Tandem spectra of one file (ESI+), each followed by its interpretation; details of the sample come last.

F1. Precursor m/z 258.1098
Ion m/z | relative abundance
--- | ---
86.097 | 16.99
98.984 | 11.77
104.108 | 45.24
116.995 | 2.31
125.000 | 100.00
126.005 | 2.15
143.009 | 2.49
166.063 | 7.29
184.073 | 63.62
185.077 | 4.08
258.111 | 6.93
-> Level 2: Glycero-3-phosphocholine | C8H20NO6P | [M+H]+ | C[N+](C)(C)CCOP(=O)([O-])OCC(O)CO. Belongs to Glycerophospholipids. Observed at 0.3 min.
Peak assignments: 86.097 = C5H12N+ loss of C3H9O6P; 98.984 = H4O4P+ loss of C8H17NO2; 104.108 = C5H14NO+ choline; 125.000 = C2H6O4P+ loss of C6H15NO2; 166.063 = C5H13NO3P+ (*P(=O)([O-])OCC[N+](C)(C)C); 184.073 = C5H15NO4P+ phosphocholine head group; 258.111 = precursor

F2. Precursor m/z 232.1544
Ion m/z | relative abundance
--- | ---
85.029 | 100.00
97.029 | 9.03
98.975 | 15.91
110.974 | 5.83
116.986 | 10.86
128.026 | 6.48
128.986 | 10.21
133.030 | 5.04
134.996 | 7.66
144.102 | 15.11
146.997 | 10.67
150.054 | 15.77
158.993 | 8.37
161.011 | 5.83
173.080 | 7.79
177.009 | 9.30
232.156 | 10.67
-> Lipid: CAR 4:0 (C11H21NO4, [M+H]+). The spectrum gives chain length, not branching or attachment site. Observed at 0.4 min.
Peak assignments: 85.029 = C4H5O2+ loss of C7H17NO2; 97.029 = C5H5O2+ loss of C6H17NO2; 144.102 = C7H14NO2+ loss of C4H8O2; 173.080 = C8H13O4+ loss of C3H9N; 232.156 = precursor

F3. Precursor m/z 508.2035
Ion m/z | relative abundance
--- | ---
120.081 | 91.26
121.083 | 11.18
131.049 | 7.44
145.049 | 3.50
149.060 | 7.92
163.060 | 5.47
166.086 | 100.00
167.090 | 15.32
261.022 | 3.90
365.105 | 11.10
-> No confident match or formula. Observed at 0.5 min.

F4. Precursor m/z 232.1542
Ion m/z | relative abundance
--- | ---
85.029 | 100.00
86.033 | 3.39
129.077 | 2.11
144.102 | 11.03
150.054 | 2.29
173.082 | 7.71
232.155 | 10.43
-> Level 3: CAR 4:0 | C11H21NO4 | [M+H]+. Observed at 0.7 min.
Peak assignments: 85.029 = C4H5O2+ loss of C7H17NO2; 144.102 = C7H14NO2+ loss of C4H8O2; 232.155 = precursor

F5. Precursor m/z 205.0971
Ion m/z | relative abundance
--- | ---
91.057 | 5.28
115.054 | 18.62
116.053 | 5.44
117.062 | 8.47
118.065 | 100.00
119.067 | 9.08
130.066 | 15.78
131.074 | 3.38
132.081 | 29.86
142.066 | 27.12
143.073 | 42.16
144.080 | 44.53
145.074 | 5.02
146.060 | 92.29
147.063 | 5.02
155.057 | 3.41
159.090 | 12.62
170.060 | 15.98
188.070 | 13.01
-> C11H12N2O2, seen as [M+H]+. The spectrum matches Tryptophan, NC(Cc1c[nH]c2ccccc12)C(=O)O (MSI level 2). Belongs to Organoheterocyclic compounds / Indoles and derivatives. Observed at 0.8 min.
Peak assignments: 115.054 = C9H7+ loss of C2H6N2O2; 118.065 = C8H8N+ (*c1c[nH]c2ccccc12); 130.066 = C9H8N+ indolylmethyl (quinolinium); 132.081 = C9H10N+ (*Cc1c[nH]c2ccccc12); 142.066 = C10H8N+ loss of CH5NO2; 143.073 = C10H9N+•; 144.080 = C10H10N+ loss of CH3NO2; 146.060 = C9H8NO+ loss of C2H5NO; 170.060 = C11H8NO+ loss of H2O + NH3; 188.070 = C11H10NO2+ loss of NH3

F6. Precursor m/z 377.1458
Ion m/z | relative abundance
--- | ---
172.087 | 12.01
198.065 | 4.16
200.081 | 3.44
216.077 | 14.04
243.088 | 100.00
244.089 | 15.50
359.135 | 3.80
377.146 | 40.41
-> Level 2: Riboflavin | C17H20N4O6 | [M+H]+ | Cc1cc2nc3c(=O)[nH]c(=O)nc-3n(CC(O)C(O)C(O)CO)c2cc1C. (Organoheterocyclic compounds / Pteridines and derivatives). Observed at 3.2 min.
Peak assignments: 172.087 = C10H10N3+; 200.081 = C11H10N3O+ loss of C6H11NO5; 243.088 = C12H11N4O2+ (*n1c2nc(=O)[nH]c(=O)c-2nc2cc(C)c(C)cc21); 359.135 = C17H19N4O5+ loss of H2O; 377.146 = precursor

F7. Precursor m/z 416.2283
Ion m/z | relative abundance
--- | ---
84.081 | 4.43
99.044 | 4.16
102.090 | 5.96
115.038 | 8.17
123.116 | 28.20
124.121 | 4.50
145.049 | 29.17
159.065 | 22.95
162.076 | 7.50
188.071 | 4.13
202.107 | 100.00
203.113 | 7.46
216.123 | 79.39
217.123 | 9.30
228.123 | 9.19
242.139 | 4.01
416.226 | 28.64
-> C20H34NO8+; most likely C20H33NO8 as [M+H]+. No structure assigned. Observed at 3.4 min.
Structure candidates for C20H33NO8 [M+H]+, most likely first: COC(=O)CCC(=O)OC1CC(C)(C)N(CCOC(=O)CCC(=O)O)C(C)(C)C1 (in silico), p=21%; something else, p=79%
Peak assignments: 84.081 = C5H10N+; 99.044 = C5H7O2+; 115.038 = C5H7O3+; 123.116 = C9H15+; 145.049 = C6H9O4+; 159.065 = C7H11O4+; 162.076 = C6H12NO4+; 188.071 = C11H10NO2+; 202.107 = C9H16NO4+; 216.123 = C10H18NO4+; 217.123 = C14H17O2+ loss of C6H17NO6; 228.123 = C11H18NO4+ loss of C9H16O4; 242.139 = C12H20NO4+ loss of C8H14O4; 416.226 = precursor

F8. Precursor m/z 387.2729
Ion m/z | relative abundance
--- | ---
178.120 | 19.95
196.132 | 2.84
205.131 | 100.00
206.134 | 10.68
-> Composition C20H36N4NaO2+; not identified further. Observed at 4.1 min.
Peak assignments: 178.120 = C9H17NNaO+; 205.131 = C10H18N2NaO+ loss of C10H18N2O

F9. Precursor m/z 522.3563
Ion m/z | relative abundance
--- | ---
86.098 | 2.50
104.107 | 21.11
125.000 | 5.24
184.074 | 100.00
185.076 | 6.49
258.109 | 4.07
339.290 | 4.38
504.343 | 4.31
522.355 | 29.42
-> Fragments are those of a lysophosphatidylcholine. Mass fits LPC 18:1, C26H52NO7P, as [M+H]+. Observed at 7.2 min.
Peak assignments: 104.107 = C5H14NO+; 125.000 = C2H6O4P+; 184.074 = C5H15NO4P+; 339.290 = C21H39O3+ loss of C5H14NO4P; 504.343 = C26H51NO6P+ loss of H2O; 522.355 = precursor

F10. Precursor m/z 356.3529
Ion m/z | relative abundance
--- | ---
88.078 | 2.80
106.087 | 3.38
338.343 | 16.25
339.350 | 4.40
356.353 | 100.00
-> Composition C22H46NO2+; not identified further. Observed at 7.3 min.
Structure candidates for C22H45NO2 [M+H]+, most likely first: N-butyl-12-hydroxyoctadecanamide, CCCCCCC(O)CCCCCCCCCCC(=O)NCCCC, p=12%; n-oleyldiethanolamine, CCCCCCCCC=CCCCCCCCCN(CCO)CCO, p=7%; 6-(hexadecylamino)hexanoic acid, CCCCCCCCCCCCCCCCNCCCCCC(=O)O, p=5%; something else, p=76%
Peak assignments: 106.087 = C4H12NO2+; 338.343 = C22H44NO+ loss of H2O; 356.353 = precursor

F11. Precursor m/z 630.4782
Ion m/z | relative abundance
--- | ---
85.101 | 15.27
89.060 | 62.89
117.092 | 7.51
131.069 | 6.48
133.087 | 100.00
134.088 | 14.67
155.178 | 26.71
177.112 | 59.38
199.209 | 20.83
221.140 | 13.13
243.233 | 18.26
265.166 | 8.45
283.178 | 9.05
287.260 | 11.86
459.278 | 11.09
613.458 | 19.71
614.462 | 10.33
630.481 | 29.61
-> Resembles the [M+NH4]+ spectrum of Polidocanol (CCCCCCCCCCCCOCCOCCOCCOCCOCCOCCOCCOCCOCCO, m/z 600.4681); the precursor differs by +CH2O. Ion C31H68NO11+, neutral C31H64O11. The link is tentative. Observed at 7.5 min.
Peak assignments: 85.101 = C6H13+; 89.060 = C4H9O2+; 117.092 = C6H13O2+; 133.087 = C6H13O3+; 177.112 = C8H17O4+; 243.233 = C15H31O2+; 265.166 = C12H25O6+; 287.260 = C20H33N+•; 630.481 = precursor

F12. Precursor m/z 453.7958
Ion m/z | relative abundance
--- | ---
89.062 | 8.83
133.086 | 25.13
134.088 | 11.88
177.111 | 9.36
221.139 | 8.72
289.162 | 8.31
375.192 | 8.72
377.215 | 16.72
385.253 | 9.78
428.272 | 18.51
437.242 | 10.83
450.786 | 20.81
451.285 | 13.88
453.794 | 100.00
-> Not annotated. Observed at 8.1 min.

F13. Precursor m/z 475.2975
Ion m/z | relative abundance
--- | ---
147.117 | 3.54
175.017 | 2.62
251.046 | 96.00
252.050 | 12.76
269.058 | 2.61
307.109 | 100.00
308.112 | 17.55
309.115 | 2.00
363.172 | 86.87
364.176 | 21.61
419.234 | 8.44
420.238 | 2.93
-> C28H44O4P+; most likely C28H43O4P as [M+H]+. No structure assigned. Class: Organic phosphoric acids and derivatives. Observed at 8.3 min.
Structure candidates for C28H43O4P [M+H]+, most likely first: bis(2,4-ditert-butylphenyl) hydrogen phosphate, CC(C)(C)c1ccc(OP(=O)(O)Oc2ccc(C(C)(C)C)cc2C(C)(C)C)c(C(C)(C)C)c1, p=30%; bis(2,6-ditert-butylphenyl) hydrogen phosphate, CC(C)(C)c1cccc(C(C)(C)C)c1OP(=O)(O)Oc1c(C(C)(C)C)cccc1C(C)(C)C, p=7%; CC(C)(C)CC(C)(C)c1ccc(OP(=O)(O)Oc2ccc(C(C)(C)CC(C)(C)C)cc2)cc1, p=4%; bis(3,5-ditert-butylphenyl) hydrogen phosphate, CC(C)(C)c1cc(OP(=O)(O)Oc2cc(C(C)(C)C)cc(C(C)(C)C)c2)cc(C(C)(C)C)c1, p=3%; something else, p=56%
Peak assignments: 251.046 = C12H12O4P+; 307.109 = C16H20O4P+ loss of C12H24; 363.172 = C20H28O4P+ loss of C8H16; 419.234 = C24H36O4P+ loss of C4H8

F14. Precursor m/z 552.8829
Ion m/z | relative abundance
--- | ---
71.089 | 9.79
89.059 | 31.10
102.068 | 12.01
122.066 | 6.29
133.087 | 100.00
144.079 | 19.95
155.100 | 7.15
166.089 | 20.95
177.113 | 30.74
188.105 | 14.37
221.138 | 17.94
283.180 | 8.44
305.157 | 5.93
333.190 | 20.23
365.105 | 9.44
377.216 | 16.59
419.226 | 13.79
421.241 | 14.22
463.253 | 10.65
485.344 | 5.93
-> Unassigned. Observed at 8.7 min.

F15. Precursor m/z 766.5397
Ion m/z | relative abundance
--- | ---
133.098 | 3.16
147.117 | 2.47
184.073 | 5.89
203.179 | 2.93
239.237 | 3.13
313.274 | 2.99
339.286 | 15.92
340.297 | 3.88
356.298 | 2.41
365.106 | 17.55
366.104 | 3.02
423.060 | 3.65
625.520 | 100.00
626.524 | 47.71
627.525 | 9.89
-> Composition C43H77NO8P+; not identified further. Class: Glycerophospholipids. Observed at 9.1 min.
Peak assignments: 184.073 = C5H15NO4P+; 625.520 = C41H69O4+ loss of C2H8NO4P

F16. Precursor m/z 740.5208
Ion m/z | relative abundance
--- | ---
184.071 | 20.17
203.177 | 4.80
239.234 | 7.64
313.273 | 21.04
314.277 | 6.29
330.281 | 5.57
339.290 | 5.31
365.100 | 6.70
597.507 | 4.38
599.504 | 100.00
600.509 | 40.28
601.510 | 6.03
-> Composition C41H75NO8P+; not identified further. Class: Glycerophospholipids. Observed at 9.1 min.
Peak assignments: 313.273 = C19H37O3+; 339.290 = C21H39O3+; 599.504 = C39H67O4+ loss of C2H8NO4P

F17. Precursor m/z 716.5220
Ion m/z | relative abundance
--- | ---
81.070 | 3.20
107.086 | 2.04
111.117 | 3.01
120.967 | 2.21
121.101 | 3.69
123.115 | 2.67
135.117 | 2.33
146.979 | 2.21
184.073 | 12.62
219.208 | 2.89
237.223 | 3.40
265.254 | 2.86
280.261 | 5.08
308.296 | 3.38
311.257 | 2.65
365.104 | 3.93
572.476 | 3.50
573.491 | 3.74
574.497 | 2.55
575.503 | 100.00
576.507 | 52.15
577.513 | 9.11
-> Composition C39H75NO8P+; not identified further. Class: Glycerophospholipids. Observed at 9.2 min.
Peak assignments: 184.073 = C5H15NO4P+; 575.503 = C37H67O4+ loss of C2H8NO4P

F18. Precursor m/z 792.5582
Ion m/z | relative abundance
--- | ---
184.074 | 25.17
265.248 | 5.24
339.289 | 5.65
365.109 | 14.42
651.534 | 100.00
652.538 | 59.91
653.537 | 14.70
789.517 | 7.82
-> Composition C45H79NO8P+; not identified further. Class: Glycerophospholipids. Observed at 9.4 min.
Peak assignments: 184.074 = C5H15NO4P+; 339.289 = C21H39O3+; 651.534 = C43H71O4+ loss of C2H8NO4P

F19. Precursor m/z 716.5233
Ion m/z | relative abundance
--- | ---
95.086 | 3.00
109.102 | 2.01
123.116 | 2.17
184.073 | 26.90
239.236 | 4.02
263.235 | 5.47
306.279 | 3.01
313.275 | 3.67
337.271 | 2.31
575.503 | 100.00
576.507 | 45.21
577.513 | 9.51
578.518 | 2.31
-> Composition C39H75NO8P+; not identified further. Class: Glycerophospholipids. Observed at 9.9 min.
Peak assignments: 184.073 = C5H15NO4P+; 575.503 = C37H67O4+ loss of C2H8NO4P

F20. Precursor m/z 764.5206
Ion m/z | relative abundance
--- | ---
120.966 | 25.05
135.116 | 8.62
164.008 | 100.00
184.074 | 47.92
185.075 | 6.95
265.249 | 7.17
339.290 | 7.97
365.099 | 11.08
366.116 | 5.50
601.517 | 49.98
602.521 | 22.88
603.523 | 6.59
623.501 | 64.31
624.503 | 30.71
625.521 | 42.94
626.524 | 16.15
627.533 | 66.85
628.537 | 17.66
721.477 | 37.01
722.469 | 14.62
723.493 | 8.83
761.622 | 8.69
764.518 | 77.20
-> Composition C41H76NNaO8P+; not identified further. Class: Glycerophospholipids. Observed at 9.9 min.
Peak assignments: 135.116 = C10H15+; 164.008 = C2H8NNaO4P+; 265.249 = C16H34NaO+; 339.290 = C21H39O3+; 623.501 = C39H68NaO4+ loss of C2H8NO4P; 627.533 = C39H72NaO4+ loss of C2H4NO4P; 721.477 = C39H71NaO8P+ loss of C2H5N; 764.518 = precursor

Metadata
Source given for the study: food metagenome
Acquired on: maXis
Method: dilution 1x
Material: goat milk
Project: GFOP - subsets - Qemistree
